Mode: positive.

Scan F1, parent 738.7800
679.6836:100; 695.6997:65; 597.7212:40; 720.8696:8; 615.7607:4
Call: Unknown. Observed at 54.9 min.

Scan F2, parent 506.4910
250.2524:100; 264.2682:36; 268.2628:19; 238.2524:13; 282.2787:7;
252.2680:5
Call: Fragments are those of a ceramide. Mass fits Cer 33:1;O2, C33H65NO3, as [M+H-H2O]+. Observed at 55.2 min.
Assigned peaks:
238.2524: C16H32N+
250.2524: C17H32N+
252.2680: C17H34N+
264.2682: C18H34N+
268.2628: C17H34NO+
282.2787: C18H36NO+

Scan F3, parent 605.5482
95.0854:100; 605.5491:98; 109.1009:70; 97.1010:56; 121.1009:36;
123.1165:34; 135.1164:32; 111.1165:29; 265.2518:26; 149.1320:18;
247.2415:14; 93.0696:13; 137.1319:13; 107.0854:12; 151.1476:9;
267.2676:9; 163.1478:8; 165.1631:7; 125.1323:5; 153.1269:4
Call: C39H73O4+; most likely C39H74O5 as [M+H-H2O]+. No structure assigned. Class: Glycerolipids. Observed at 55.6 min.
Assigned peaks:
93.0696: C7H9+
95.0854: C7H11+
97.1010: C7H13+
107.0854: C8H11+
109.1009: C8H13+
111.1165: C8H15+
121.1009: C9H13+
123.1165: C9H15+
125.1323: C9H17+
135.1164: C10H15+
137.1319: C10H17+
149.1320: C11H17+
151.1476: C11H19+
153.1269: C10H17O+
163.1478: C12H19+
165.1631: C12H21+
247.2415: C18H31+
265.2518: C18H33O+
267.2676: C18H35O+
605.5491: precursor

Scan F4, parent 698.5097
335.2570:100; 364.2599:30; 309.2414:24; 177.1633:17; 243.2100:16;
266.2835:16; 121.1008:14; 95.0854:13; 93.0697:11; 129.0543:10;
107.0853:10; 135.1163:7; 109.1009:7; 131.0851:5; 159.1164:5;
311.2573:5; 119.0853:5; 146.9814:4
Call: The ion is C39H73NO7P+. Observed at 55.7 min.
Assigned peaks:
93.0697: C7H9+
95.0854: C7H11+
107.0853: C8H11+
109.1009: C8H13+
119.0853: C9H11+
121.1008: C9H13+
129.0543: C6H9O3+
131.0851: C10H11+
135.1163: C10H15+
159.1164: C12H15+
177.1633: C13H21+
243.2100: C18H27+
266.2835: C18H36N+
309.2414: C19H33O3+
311.2573: C19H35O3+
335.2570: C21H35O3+
364.2599: C18H39NO4P+

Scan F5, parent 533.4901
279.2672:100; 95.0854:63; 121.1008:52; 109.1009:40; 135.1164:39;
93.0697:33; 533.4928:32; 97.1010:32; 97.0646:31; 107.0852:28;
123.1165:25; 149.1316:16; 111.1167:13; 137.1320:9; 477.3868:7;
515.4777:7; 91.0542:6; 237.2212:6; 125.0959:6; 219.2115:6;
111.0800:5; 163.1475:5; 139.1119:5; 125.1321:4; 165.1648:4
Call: The ion is C35H65O3+. Observed at 55.7 min.
Assigned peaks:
91.0542: C7H7+
93.0697: C7H9+
95.0854: C7H11+
97.0646: C6H9O+
97.1010: C7H13+
107.0852: C8H11+
109.1009: C8H13+
111.0800: C7H11O+
111.1167: C8H15+
121.1008: C9H13+
123.1165: C9H15+
125.0959: C8H13O+
125.1321: C9H17+
135.1164: C10H15+
137.1320: C10H17+
139.1119: C9H15O+
149.1316: C11H17+
163.1475: C12H19+
219.2115: C16H27+
237.2212: C16H29O+
279.2672: C19H35O+
515.4777: C35H63O2+ loss of H2O
533.4928: precursor

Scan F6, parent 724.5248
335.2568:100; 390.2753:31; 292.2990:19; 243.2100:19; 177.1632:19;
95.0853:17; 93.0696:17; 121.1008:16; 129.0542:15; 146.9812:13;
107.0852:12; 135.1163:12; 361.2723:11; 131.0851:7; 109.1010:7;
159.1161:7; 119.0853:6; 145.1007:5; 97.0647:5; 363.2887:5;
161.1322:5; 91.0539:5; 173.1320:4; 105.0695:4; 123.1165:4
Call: The ion is C41H75NO7P+. Observed at 55.9 min.
Assigned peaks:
91.0539: C7H7+
93.0696: C7H9+
95.0853: C7H11+
97.0647: C6H9O+
105.0695: C8H9+
107.0852: C8H11+
109.1010: C8H13+
119.0853: C9H11+
121.1008: C9H13+
123.1165: C9H15+
129.0542: C6H9O3+
131.0851: C10H11+
135.1163: C10H15+
145.1007: C11H13+
159.1161: C12H15+
161.1322: C12H17+
173.1320: C13H17+
177.1632: C13H21+
243.2100: C18H27+
292.2990: C20H38N+
335.2568: C21H35O3+
361.2723: C23H37O3+
363.2887: C23H39O3+
390.2753: C20H41NO4P+

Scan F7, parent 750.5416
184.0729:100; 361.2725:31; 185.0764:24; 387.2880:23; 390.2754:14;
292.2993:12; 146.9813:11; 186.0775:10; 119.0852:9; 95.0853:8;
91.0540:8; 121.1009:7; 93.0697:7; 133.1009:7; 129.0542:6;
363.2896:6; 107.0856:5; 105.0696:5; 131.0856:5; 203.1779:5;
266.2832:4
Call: The ion is C43H77NO7P+. Observed at 56.4 min.
Assigned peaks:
91.0540: C7H7+
93.0697: C7H9+
95.0853: C7H11+
105.0696: C8H9+
107.0856: C8H11+
119.0852: C9H11+
121.1009: C9H13+
129.0542: C6H9O3+
131.0856: C10H11+
133.1009: C10H13+
184.0729: C5H15NO4P+
203.1779: C15H23+
266.2832: C18H36N+
292.2993: C20H38N+
361.2725: C23H37O3+
363.2896: C23H39O3+
387.2880: C25H39O3+
390.2754: C20H41NO4P+

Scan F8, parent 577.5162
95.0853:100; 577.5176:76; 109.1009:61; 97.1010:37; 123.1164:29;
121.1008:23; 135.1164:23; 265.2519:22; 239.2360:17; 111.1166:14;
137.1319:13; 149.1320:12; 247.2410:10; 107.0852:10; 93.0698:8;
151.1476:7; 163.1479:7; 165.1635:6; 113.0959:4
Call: The ion is C37H69O4+. Class: Glycerolipids. Observed at 56.6 min.
Assigned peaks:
93.0698: C7H9+
95.0853: C7H11+
97.1010: C7H13+
107.0852: C8H11+
109.1009: C8H13+
111.1166: C8H15+
113.0959: C7H13O+
121.1008: C9H13+
123.1164: C9H15+
135.1164: C10H15+
137.1319: C10H17+
149.1320: C11H17+
151.1476: C11H19+
163.1479: C12H19+
165.1635: C12H21+
239.2360: C16H31O+
247.2410: C18H31+
265.2519: C18H33O+
577.5176: precursor

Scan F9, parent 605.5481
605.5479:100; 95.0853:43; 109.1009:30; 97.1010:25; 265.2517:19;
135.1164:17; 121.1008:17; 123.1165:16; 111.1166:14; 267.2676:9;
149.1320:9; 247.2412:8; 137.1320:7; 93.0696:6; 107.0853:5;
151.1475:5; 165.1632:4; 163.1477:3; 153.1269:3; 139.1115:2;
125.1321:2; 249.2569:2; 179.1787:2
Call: C39H73O4+; most likely C39H74O5 as [M+H-H2O]+. No structure assigned. Observed at 56.6 min.
Assigned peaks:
93.0696: C7H9+
95.0853: C7H11+
97.1010: C7H13+
107.0853: C8H11+
109.1009: C8H13+
111.1166: C8H15+
121.1008: C9H13+
123.1165: C9H15+
125.1321: C9H17+
135.1164: C10H15+
137.1320: C10H17+
139.1115: C9H15O+
149.1320: C11H17+
151.1475: C11H19+
153.1269: C10H17O+
163.1477: C12H19+
165.1632: C12H21+
179.1787: C13H23+
247.2412: C18H31+
249.2569: C18H33+
265.2517: C18H33O+
267.2676: C18H35O+
605.5479: precursor

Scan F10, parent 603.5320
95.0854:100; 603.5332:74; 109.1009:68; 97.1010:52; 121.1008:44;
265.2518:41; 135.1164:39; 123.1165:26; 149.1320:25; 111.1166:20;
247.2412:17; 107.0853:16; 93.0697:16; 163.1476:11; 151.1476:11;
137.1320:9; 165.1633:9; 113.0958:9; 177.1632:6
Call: The ion is C39H71O4+. Class: Glycerolipids. Observed at 56.9 min.
Assigned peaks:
93.0697: C7H9+
95.0854: C7H11+
97.1010: C7H13+
107.0853: C8H11+
109.1009: C8H13+
111.1166: C8H15+
113.0958: C7H13O+
121.1008: C9H13+
123.1165: C9H15+
135.1164: C10H15+
137.1320: C10H17+
149.1320: C11H17+
151.1476: C11H19+
163.1476: C12H19+
165.1633: C12H21+
177.1632: C13H21+
247.2412: C18H31+
265.2518: C18H33O+
603.5332: precursor

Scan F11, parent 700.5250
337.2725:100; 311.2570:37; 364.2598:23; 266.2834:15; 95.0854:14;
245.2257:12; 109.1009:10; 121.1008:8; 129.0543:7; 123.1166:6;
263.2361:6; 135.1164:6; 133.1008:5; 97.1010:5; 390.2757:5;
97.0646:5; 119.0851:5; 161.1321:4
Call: Tentative: PE O-34:3 (C39H74NO7P, [M+H]+). Observed at 57.3 min.
Assigned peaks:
95.0854: C7H11+
97.0646: C6H9O+
97.1010: C7H13+
109.1009: C8H13+
119.0851: C9H11+
121.1008: C9H13+
123.1166: C9H15+
133.1008: C10H13+
135.1164: C10H15+
161.1321: C12H17+
245.2257: C18H29+
263.2361: C18H31O+
266.2834: C18H36N+
337.2725: C21H37O3+
364.2598: C18H39NO4P+

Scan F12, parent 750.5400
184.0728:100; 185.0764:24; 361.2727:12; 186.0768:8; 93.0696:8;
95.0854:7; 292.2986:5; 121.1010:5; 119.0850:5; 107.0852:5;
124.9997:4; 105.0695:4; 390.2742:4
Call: The ion is C43H77NO7P+. Observed at 57.4 min.
Assigned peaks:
93.0696: C7H9+
95.0854: C7H11+
105.0695: C8H9+
107.0852: C8H11+
119.0850: C9H11+
121.1010: C9H13+
124.9997: C2H6O4P+
184.0728: C5H15NO4P+
292.2986: C20H38N+
361.2727: C23H37O3+
390.2742: C20H41NO4P+

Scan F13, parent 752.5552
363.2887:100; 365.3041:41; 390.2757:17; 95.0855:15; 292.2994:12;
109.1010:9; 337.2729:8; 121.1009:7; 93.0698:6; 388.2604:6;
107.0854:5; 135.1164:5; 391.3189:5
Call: The ion is C43H79NO7P+. Observed at 57.5 min.
Assigned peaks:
93.0698: C7H9+
95.0855: C7H11+
107.0854: C8H11+
109.1010: C8H13+
121.1009: C9H13+
135.1164: C10H15+
292.2994: C20H38N+
337.2729: C21H37O3+
363.2887: C23H39O3+
365.3041: C23H41O3+
391.3189: C25H43O3+

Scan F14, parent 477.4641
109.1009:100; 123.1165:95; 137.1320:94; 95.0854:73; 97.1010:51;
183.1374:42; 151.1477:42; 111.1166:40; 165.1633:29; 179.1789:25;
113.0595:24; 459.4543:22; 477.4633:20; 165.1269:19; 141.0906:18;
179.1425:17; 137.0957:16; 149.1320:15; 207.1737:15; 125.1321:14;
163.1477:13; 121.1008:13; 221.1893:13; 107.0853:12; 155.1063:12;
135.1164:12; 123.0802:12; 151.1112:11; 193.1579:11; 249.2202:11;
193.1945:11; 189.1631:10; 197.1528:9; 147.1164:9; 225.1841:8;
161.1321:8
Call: The ion is C32H61O2+. Observed at 57.5 min.
Assigned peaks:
95.0854: C7H11+
97.1010: C7H13+
107.0853: C8H11+
109.1009: C8H13+
111.1166: C8H15+
113.0595: C6H9O2+
121.1008: C9H13+
123.0802: C8H11O+
123.1165: C9H15+
125.1321: C9H17+
135.1164: C10H15+
137.0957: C9H13O+
137.1320: C10H17+
141.0906: C8H13O2+
147.1164: C11H15+
149.1320: C11H17+
151.1112: C10H15O+
151.1477: C11H19+
155.1063: C9H15O2+
161.1321: C12H17+
163.1477: C12H19+
165.1269: C11H17O+
165.1633: C12H21+
179.1425: C12H19O+
179.1789: C13H23+
183.1374: C11H19O2+
189.1631: C14H21+
193.1579: C13H21O+
193.1945: C14H25+
197.1528: C12H21O2+
207.1737: C14H23O+
221.1893: C15H25O+
225.1841: C14H25O2+
249.2202: C17H29O+
459.4543: C32H59O+ loss of H2O
477.4633: precursor

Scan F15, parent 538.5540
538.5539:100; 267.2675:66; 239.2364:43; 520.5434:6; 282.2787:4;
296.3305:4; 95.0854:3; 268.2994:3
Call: The ion is C35H72NO2+. Observed at 57.6 min.
Assigned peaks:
95.0854: C7H11+
239.2364: C16H31O+
267.2675: C18H35O+
268.2994: C18H38N+
282.2787: C18H36NO+
296.3305: C20H42N+
520.5434: C35H70NO+ loss of H2O
538.5539: precursor

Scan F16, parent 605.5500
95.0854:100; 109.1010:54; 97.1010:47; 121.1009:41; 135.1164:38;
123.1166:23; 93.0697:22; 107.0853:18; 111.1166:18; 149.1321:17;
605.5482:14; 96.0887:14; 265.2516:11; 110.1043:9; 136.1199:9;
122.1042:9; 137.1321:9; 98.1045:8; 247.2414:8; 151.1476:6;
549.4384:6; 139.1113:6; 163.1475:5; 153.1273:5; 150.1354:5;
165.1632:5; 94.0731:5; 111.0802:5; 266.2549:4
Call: The ion is C39H73O4+. Observed at 57.6 min.
Assigned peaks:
93.0697: C7H9+
95.0854: C7H11+
97.1010: C7H13+
107.0853: C8H11+
109.1010: C8H13+
111.0802: C7H11O+
111.1166: C8H15+
121.1009: C9H13+
123.1166: C9H15+
135.1164: C10H15+
137.1321: C10H17+
139.1113: C9H15O+
149.1321: C11H17+
151.1476: C11H19+
153.1273: C10H17O+
163.1475: C12H19+
165.1632: C12H21+
247.2414: C18H31+
265.2516: C18H33O+
605.5482: precursor

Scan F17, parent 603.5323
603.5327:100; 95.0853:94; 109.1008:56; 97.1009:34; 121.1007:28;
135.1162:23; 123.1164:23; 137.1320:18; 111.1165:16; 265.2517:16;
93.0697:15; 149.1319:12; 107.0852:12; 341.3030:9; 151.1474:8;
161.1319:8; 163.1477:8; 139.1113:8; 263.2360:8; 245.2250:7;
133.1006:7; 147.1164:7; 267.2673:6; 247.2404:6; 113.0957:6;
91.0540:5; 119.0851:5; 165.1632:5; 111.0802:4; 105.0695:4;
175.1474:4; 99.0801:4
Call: C39H71O4+; most likely C39H72O5 as [M+H-H2O]+. No structure assigned. Observed at 58.0 min.
Assigned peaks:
91.0540: C7H7+
93.0697: C7H9+
95.0853: C7H11+
97.1009: C7H13+
99.0801: C6H11O+
105.0695: C8H9+
107.0852: C8H11+
109.1008: C8H13+
111.0802: C7H11O+
111.1165: C8H15+
113.0957: C7H13O+
119.0851: C9H11+
121.1007: C9H13+
123.1164: C9H15+
133.1006: C10H13+
135.1162: C10H15+
137.1320: C10H17+
139.1113: C9H15O+
147.1164: C11H15+
149.1319: C11H17+
151.1474: C11H19+
161.1319: C12H17+
163.1477: C12H19+
165.1632: C12H21+
175.1474: C13H19+
245.2250: C18H29+
247.2404: C18H31+
263.2360: C18H31O+
265.2517: C18H33O+
267.2673: C18H35O+
341.3030: C21H41O3+
603.5327: precursor

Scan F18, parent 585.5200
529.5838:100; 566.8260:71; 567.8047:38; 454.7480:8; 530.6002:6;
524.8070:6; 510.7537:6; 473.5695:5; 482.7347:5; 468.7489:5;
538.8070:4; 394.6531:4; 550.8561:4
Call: Unassigned. Observed at 58.2 min.

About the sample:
Organism or sample type: Homo sapiens
Instrument: LTQ Orbitrap Velos
Treatment: mock infection
Time: 0 h
Material: primary human airway epithelial cells
Method: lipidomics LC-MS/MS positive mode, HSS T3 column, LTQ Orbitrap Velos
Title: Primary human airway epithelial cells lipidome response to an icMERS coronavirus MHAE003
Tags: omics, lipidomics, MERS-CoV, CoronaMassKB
